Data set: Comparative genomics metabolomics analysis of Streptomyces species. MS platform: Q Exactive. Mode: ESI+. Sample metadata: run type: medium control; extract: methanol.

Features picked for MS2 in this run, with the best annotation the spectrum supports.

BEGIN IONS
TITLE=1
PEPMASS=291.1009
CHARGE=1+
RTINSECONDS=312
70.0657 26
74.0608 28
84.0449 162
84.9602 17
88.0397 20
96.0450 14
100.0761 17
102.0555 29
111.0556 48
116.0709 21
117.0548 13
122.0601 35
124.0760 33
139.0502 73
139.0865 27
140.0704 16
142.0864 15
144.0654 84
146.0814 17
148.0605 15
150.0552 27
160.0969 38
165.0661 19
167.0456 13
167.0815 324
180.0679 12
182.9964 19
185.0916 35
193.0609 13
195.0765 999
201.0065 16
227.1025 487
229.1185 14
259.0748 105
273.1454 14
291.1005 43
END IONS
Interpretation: Ion C11H19N2O5S+; neutral C11H18N2O5S, RDBE 4; structure open.
Assigned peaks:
- 291.1005 precursor
- 259.0748 C10H15N2O4S+ (loss of CH4O)
- 227.1025 C10H15N2O4+ (loss of CH4OS)
- 195.0765 C9H11N2O3+ (loss of C2H8O2S)
- 167.0815 C8H11N2O2+
- 144.0654 C6H10NO3+
- 139.0502 C6H7N2O2+
- 111.0556 C5H7N2O+
- 84.0449 C4H6NO+

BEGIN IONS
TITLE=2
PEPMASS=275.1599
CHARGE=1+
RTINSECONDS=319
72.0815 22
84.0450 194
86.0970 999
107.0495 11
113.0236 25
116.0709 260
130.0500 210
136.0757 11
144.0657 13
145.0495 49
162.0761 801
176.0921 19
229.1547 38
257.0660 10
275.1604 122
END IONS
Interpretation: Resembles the [M+H]+ spectrum of Leu-Glu (CC(C)CC(N)C(=O)NC(CCC(=O)O)C(=O)O, m/z 261.1445); the precursor differs by +CH2. 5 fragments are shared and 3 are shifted. So [M+H]+ of C12H22N2O5. Most simply one more CH2 (methylated form or homolog), position undetermined. Treat the relationship as a lead only.
Assigned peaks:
- 275.1604 precursor
- 229.1547 C11H21N2O3+ (loss of CH2O2)
- 176.0921 C7H14NO4+ (loss of C5H9NO)
- 162.0761 C6H12NO4+
- 144.0657 C6H10NO3+
- 136.0757 C8H10NO+
- 130.0500 C5H8NO3+
- 116.0709 C5H10NO2+
- 107.0495 C7H7O+
- 86.0970 C5H12N+
- 84.0450 C4H6NO+
- 72.0815 C4H10N+

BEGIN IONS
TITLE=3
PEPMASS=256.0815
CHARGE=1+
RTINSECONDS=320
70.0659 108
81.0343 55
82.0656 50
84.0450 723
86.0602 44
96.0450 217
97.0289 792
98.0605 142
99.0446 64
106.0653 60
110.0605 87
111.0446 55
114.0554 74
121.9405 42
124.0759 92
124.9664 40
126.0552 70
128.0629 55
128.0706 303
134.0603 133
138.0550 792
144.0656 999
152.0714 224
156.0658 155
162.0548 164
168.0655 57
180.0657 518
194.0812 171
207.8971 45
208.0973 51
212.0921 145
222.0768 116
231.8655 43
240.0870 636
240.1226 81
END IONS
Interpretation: Ion formula C11H14NO6+; adduct and structure open.
Assigned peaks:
- 212.0921 C10H14NO4+ (loss of CO2)
- 194.0812 C10H12NO3+ (loss of CH2O3)
- 180.0657 C9H10NO3+ (loss of C2H4O3)
- 168.0655 C8H10NO3+ (loss of C3H4O3)
- 162.0548 C9H8NO2+ (loss of C2H6O4)
- 156.0658 C7H10NO3+
- 152.0714 C8H10NO2+
- 144.0656 C6H10NO3+
- 138.0550 C7H8NO2+
- 134.0603 C8H8NO+
- 128.0706 C6H10NO2+
- 126.0552 C6H8NO2+
- 124.0759 C7H10NO+
- 114.0554 C5H8NO2+
- 111.0446 C6H7O2+
- 110.0605 C6H8NO+
- 106.0653 C7H8N+
- 99.0446 C5H7O2+
- 98.0605 C5H8NO+
- 97.0289 C5H5O2+
- 96.0450 C5H6NO+
- 86.0602 C4H8NO+
- 84.0450 C4H6NO+
- 82.0656 C5H8N+
- 81.0343 C5H5O+
- 70.0659 C4H8N+
